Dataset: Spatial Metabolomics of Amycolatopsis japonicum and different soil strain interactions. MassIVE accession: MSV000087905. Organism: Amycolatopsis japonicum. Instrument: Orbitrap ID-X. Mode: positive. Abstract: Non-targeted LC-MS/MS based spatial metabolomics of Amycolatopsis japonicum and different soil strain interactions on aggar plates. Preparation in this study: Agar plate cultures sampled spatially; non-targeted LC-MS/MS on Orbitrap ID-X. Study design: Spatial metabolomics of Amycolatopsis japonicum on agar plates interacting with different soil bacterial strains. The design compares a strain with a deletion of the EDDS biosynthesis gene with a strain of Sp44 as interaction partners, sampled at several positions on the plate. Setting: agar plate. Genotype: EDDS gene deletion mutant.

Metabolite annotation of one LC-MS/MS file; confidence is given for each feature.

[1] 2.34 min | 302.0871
- 192.066|3
- 189.123|8
- 155.034|10 <C7H7O4+>
- 154.050|4
- 148.060|10 <C5H10NO4+>
- 137.023|5 <C7H5O3+>
- 130.050|22 <C5H8NO3+>
- 129.102|7
- 126.091|5 <C7H12NO+>
- 123.116|28 <C9H15+>
- 111.044|3
- 109.028|14 <C6H5O2+>
- 102.091|100 <C5H12NO+>
- 102.055|10 <C4H8NO2+>
- 99.044|6 <C5H7O2+>
- 86.096|14 <C5H12N+>
- 84.081|16 <C5H10N+>
- 84.044|32 <C4H6NO+>
- 81.070|11 <C6H9+>
- 81.033|8 <C5H5O+>
- 72.080|8 <C4H10N+>
- 62.060|8 <C2H8NO+>
ID: Ion formula C12H16NO8+; adduct and structure open. Class: Carboxylic acids and derivatives. (p = 0.99)

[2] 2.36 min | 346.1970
- 337.071|3
- 247.130|9
- 230.103|3
- 201.125|9
- 184.097|3
- 183.114|10
- 145.051|3
- 130.049|3
- 128.107|4 <C7H14NO+>
- 123.117|19 <C9H15+>
- 118.087|19 <C5H12NO2+>
- 114.936|3
- 102.092|100 <C5H12NO+>
- 102.055|4
- 101.024|3
- 86.096|5 <C5H12N+>
- 84.081|4 <C5H10N+>
- 84.045|7 <C4H6NO+>
- 81.070|8 <C6H9+>
- 72.081|53 <C4H10N+>
- 62.060|3
- 60.045|3
ID: C15H28N3O6+; most likely C15H27N3O6 as [M+H]+. No structure assigned. (p = 0.98)

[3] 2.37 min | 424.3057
- 424.306|6 <precursor>
- 367.405|3
- 302.195|6 <C15H28NO5+>
- 176.107|29 <C11H14NO+>
- 158.097|3
- 128.107|3
- 123.117|27 <C9H15+>
- 102.091|100 <C5H12NO+>
- 84.081|5 <C5H10N+>
- 81.070|8 <C6H9+>
ID: Ion formula C24H42NO5+; adduct and structure open. (p = 0.99)

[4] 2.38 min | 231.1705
- 86.096|74 <C5H12N+>
- 72.080|100 <C4H10N+>
- 55.054|13 <C4H7+>
ID: Level 2: ValylIsoleucine | C11H22N2O3 | [M+H]+ | CCC(C)C(NC(=O)C(N)C(C)C)C(=O)O Regioisomers cannot be ruled out by MS2. (Carboxylic acids and derivatives)

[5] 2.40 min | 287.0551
- 287.057|2 <precursor>
- 259.058|3
- 169.064|4
- 153.018|4
- 134.036|100 <C8H6O2+•>
- 133.028|43 <C8H5O2+>
- 125.023|3
- 121.028|4
- 111.044|4
- 106.041|3
- 105.033|4
- 95.049|3
- 94.041|12 <C6H6O+•>
- 78.046|4
- 72.081|12
- 70.065|3
- 65.038|2
ID: Ion formula C15H11O6+; adduct and structure open. (p = 0.99)

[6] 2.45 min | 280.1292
- 262.119|11 <C13H16N3O3+>
- 220.061|4
- 219.057|3
- 218.129|3
- 216.114|3
- 151.086|9 <C8H11N2O+>
- 135.092|100 <C8H11N2+>
- 133.076|6 <C8H9N2+>
- 123.092|8 <C7H11N2+>
- 110.084|17
- 96.044|2
- 84.044|3
ID: Best formula C13H17N3O4 as [M+H]+; not identified further.

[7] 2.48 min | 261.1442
- 198.112|6 <C10H16NO3+>
- 170.117|3 <C9H16NO2+>
- 132.102|17 <C6H14NO2+>
- 130.049|10 <C5H8NO3+>
- 120.080|5
- 86.096|100 <C5H12N+>
- 84.044|46 <C4H6NO+>
- 70.065|2
- 69.069|9
ID: [M+H]+ of gamma-Glutamylleucine (C11H20N2O5); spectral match. CC(C)CC(NC(=O)CCC(N)C(=O)O)C(=O)O A positional isomer or stereoisomer could give the same spectrum. (Carboxylic acids and derivatives)

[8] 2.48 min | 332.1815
- 265.764|6
- 262.735|5
- 254.984|5
- 241.887|5
- 233.113|7 <C9H17N2O5+>
- 215.103|7
- 203.138|7 <C9H19N2O3+>
- 187.108|16 <C8H15N2O3+>
- 173.092|19 <C7H13N2O3+>
- 169.098|15
- 155.081|28 <C7H11N2O2+>
- 151.163|5
- 132.101|41 <C6H14NO2+>
- 110.060|9 <C6H8NO+>
- 102.055|10 <C4H8NO2+>
- 86.096|72 <C5H12N+>
- 84.081|8 <C5H10N+>
- 84.044|16 <C4H6NO+>
- 74.032|5
- 72.080|100 <C4H10N+>
ID: C14H26N3O6+; most likely C14H25N3O6 as [M+H]+. No structure assigned. (p = 0.95)

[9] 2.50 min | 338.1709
- 338.173|9 <precursor>
- 320.160|7 <C16H22N3O4+>
- 291.770|4
- 238.093|4
- 209.128|34 <C11H17N2O2+>
- 191.118|100 <C11H15N2O+>
- 173.107|23 <C11H13N2+>
- 169.990|6
- 163.122|3
- 162.055|12 <C9H8NO2+>
- 147.091|5 <C9H11N2+>
- 136.061|5
- 135.092|10 <C8H11N2+>
- 120.081|7 <C8H10N+>
- 84.044|3
ID: Ion formula C16H24N3O5+; adduct and structure open. Class: Carboxylic acids and derivatives. (p = 0.95)

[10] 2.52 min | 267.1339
- 236.957|2
- 191.849|2
- 166.086|23 <C9H12NO2+>
- 151.098|6
- 145.055|2
- 137.906|2
- 124.087|15
- 123.079|18
- 122.071|5
- 120.081|59 <C8H10N+>
- 101.070|3 <C4H9N2O+>
- 95.085|3
- 91.054|3 <C7H7+>
- 84.044|5 <C4H6NO+>
- 81.045|4
- 74.060|100 <C3H8NO+>
- 58.065|5 <C3H8N+>
- 57.033|4 <C3H5O+>
- 56.049|27 <C3H6N+>
ID: [M+H]+ of C13H18N2O4. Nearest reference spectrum H-Thr-Phe-OH, c1ccc(CC(NC(=O)C(N)C(C)O)C(=O)O)cc1; the fit is partial, so an isomer is as likely. Belongs to Carboxylic acids and derivatives.

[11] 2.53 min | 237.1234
- 235.003|4
- 203.939|4
- 166.086|23 <C9H12NO2+>
- 120.081|100 <C8H10N+>
- 107.049|5 <C7H7O+>
- 106.956|4
- 55.934|15
ID: C12H17N2O3+; most likely C12H16N2O3 as [M+H]+. No structure assigned. Class: Carboxylic acids and derivatives. (p = 0.96).
Chance of each structure for C12H16N2O3 [M+H]+: Ala-phe, CC(N)C(=O)NC(Cc1ccccc1)C(=O)O: 0.30 | none of these: 0.70

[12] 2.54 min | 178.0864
- 136.076|75 <C8H10NO+>
- 119.049|39 <C8H7O+>
- 118.065|2
- 109.065|2
- 107.049|3
- 91.054|100 <C7H7+>
- 90.948|3
- 72.937|4
- 58.065|3
- 55.934|13
ID: Ion formula C10H12NO2+; adduct and structure open. (p = 1.00)

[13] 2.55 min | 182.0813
- 182.081|2 <precursor>
- 165.056|9
- 164.071|2
- 147.045|15
- 136.076|100
- 123.045|83 <C7H7O2+>
- 119.050|72 <C8H7O+>
- 118.066|4 <C8H8N+>
- 109.065|4 <C7H9O+>
- 107.049|3 <C7H7O+ hydroxybenzyl>
- 103.054|3 <C8H7+>
- 95.049|48 <C6H7O+>
- 91.055|99 <C7H7+ benzyl/tropylium>
- 80.050|2
ID: [M+H]+, C9H11NO3, NC(Cc1ccc(O)cc1)C(=O)O, Tyrosine [level 2]. Compound class: Organic acids and derivatives / Carboxylic acids and derivatives.

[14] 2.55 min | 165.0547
- 147.091|4
- 147.044|4 <C9H7O2+>
- 123.092|2
- 123.044|56 <C7H7O2+>
- 119.049|38 <C8H7O+>
- 118.963|5
- 109.064|4 <C7H9O+>
- 103.054|5 <C8H7+>
- 100.953|3
- 95.049|100 <C6H7O+>
- 94.028|2
- 93.069|3 <C7H9+>
- 91.054|32 <C7H7+>
- 82.942|2
- 81.070|4
- 77.038|5 <C6H5+>
- 72.937|3
- 67.054|4
ID: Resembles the [M+H-H2O]+ spectrum of Tropic acid (O=C(O)C(CO)c1ccccc1, m/z 149.0597); the precursor differs by +O. 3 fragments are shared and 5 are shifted. That gives C9H9O3+. Reads as an extra oxygen (hydroxylated or oxidized form). The scaffold is a hypothesis.

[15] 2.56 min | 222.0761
- 222.076|3 <precursor>
- 201.031|2
- 176.070|100 <C10H10NO2+>
- 158.060|7 <C10H8NO+>
- 148.076|52 <C9H10NO+>
- 132.044|5
- 131.049|12 <C9H7O+>
- 120.081|4 <C8H10N+>
- 120.044|5 <C7H6NO+>
- 106.065|2
- 103.054|5 <C8H7+>
- 91.054|2
- 58.065|3
ID: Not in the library, but it fragments like Indole-3-pyrubate (O=C(O)C(=O)Cc1c[nH]c2ccccc12) offset by +18.0106 = +H2O. (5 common, 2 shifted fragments) That gives C11H12NO4+. The formula is firmer than the structure.

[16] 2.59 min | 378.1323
- 322.362|5
- 311.970|5
- 279.101|24 <C10H19N2O5S+>
- 216.069|41 <C9H14NO3S+>
- 170.063|11 <C8H12NOS+>
- 170.046|8
- 168.065|43 <C8H10NO3+>
- 150.058|100 <C5H12NO2S+>
- 133.032|64 <C5H9O2S+>
- 131.016|7 <C5H7O2S+>
- 130.050|32 <C5H8NO3+>
- 122.060|27 <C7H8NO+>
- 104.053|40 <C4H10NS+>
- 102.055|30 <C4H8NO2+>
- 100.039|37 <C4H6NO2+>
- 87.027|5 <C4H7S+>
- 86.060|8 <C4H8NO+>
- 84.044|35 <C4H6NO+>
- 79.098|5
- 72.081|9 <C4H10N+>
- 72.044|11 <C3H6NO+>
- 70.065|15 <C4H8N+>
ID: C14H24N3O7S+; most likely C14H23N3O7S as [M+H]+. No structure assigned. Class: Carboxylic acids and derivatives. (p = 0.98).
Chance of each structure for C14H23N3O7S [M+H]+: CSCCC(NC(=O)CCC(NC(=O)CNC(C)=O)C(=O)O)C(=O)O (in silico): 0.19 | none of these: 0.81

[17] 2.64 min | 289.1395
- 184.097|23 <C9H14NO3+>
- 183.113|3
- 172.061|4
- 156.102|14 <C8H14NO2+>
- 138.091|6 <C8H12NO+>
- 130.050|100 <C5H8NO3+>
- 120.081|2
- 118.086|16 <C5H12NO2+>
- 102.055|2
- 84.044|45 <C4H6NO+>
- 72.081|89 <C4H10N+>
ID: C12H21N2O6+; most likely C12H20N2O6 as [M+H]+. No structure assigned. Class: Carboxylic acids and derivatives. (p = 1.00).
Chance of each structure for C12H20N2O6 [M+H]+: CC(=O)NC(CCC(=O)NC(C(=O)O)C(C)C)C(=O)O (in silico): 0.22 | none of these: 0.78

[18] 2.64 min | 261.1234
- 198.112|5
- 169.086|2
- 152.107|2
- 142.050|3
- 136.076|3
- 132.102|23
- 130.050|10 <C5H8NO3+>
- 120.081|9 <C8H10N+>
- 114.055|4
- 86.096|100 <C5H12N+>
- 86.060|7 <C4H8NO+>
- 84.044|57 <C4H6NO+>
- 70.065|3
- 56.049|2
ID: Ion formula C14H17N2O3+; adduct and structure open. Class: Carboxylic acids and derivatives. (p = 0.99)

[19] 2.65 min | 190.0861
- 172.075|5 <C11H10NO+>
- 166.987|4
- 162.054|17 <C9H8NO2+>
- 144.081|83 <C10H10N+>
- 143.073|5
- 133.966|6
- 132.080|5 <C9H10N+>
- 131.073|4
- 130.065|100 <C9H8N+>
- 120.080|6 <C8H10N+>
- 118.065|44 <C8H8N+>
- 117.070|9 <C9H9+>
- 115.970|4
- 91.054|5 <C7H7+>
- 90.947|12
- 73.071|3
- 73.028|10 <C3H5O2+>
- 72.937|15
- 66.914|4
- 56.049|3
- 55.934|8
ID: C11H12NO2+; most likely C11H11NO2 as [M+H]+. No structure assigned. Class: Indoles and derivatives. (p = 0.87).
Chance of each structure for C11H11NO2 [M+H]+: 2-hydroxy-3-(1H-indol-3-yl)propanal, O=CC(O)Cc1c[nH]c2ccccc12: 0.22 | 2-hydroxy-3-(1H-indol-2-yl)propanal, O=CC(O)Cc1cc2ccccc2[nH]1: 0.05 | none of these: 0.73

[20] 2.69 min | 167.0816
- 167.081|3 <precursor>
- 139.087|65 <C7H11N2O+>
- 123.092|100 <C7H11N2+>
- 122.071|7
- 121.076|23 <C7H9N2+>
- 115.970|4
- 108.068|4
- 102.970|4
- 102.948|5
- 95.050|2
- 94.065|2
- 84.959|23
- 84.937|3
- 82.065|6 <C5H8N+>
- 81.044|35 <C4H5N2+>
- 80.049|20 <C5H6N+>
- 79.054|5 <C6H7+>
- 70.065|4 <C4H8N+>
- 56.965|7
- 55.054|3
- 54.034|3
- 53.038|24 <C4H5+>
ID: C8H11N2O2+; most likely C8H10N2O2 as [M+H]+. No structure assigned. Class: Diazines. (p = 0.96).
Chance of each structure for C8H10N2O2 [M+H]+: Cc1nc(C)c(C(=O)O)nc1C: 0.36 | 2-(2,5-dimethylpyrimidin-4-yl)acetic acid, Cc1ncc(C)c(CC(=O)O)n1: 0.04 | 2-(3,6-dimethylpyrazin-2-yl)acetic acid, Cc1cnc(C)c(CC(=O)O)n1: 0.04 | none of these: 0.56
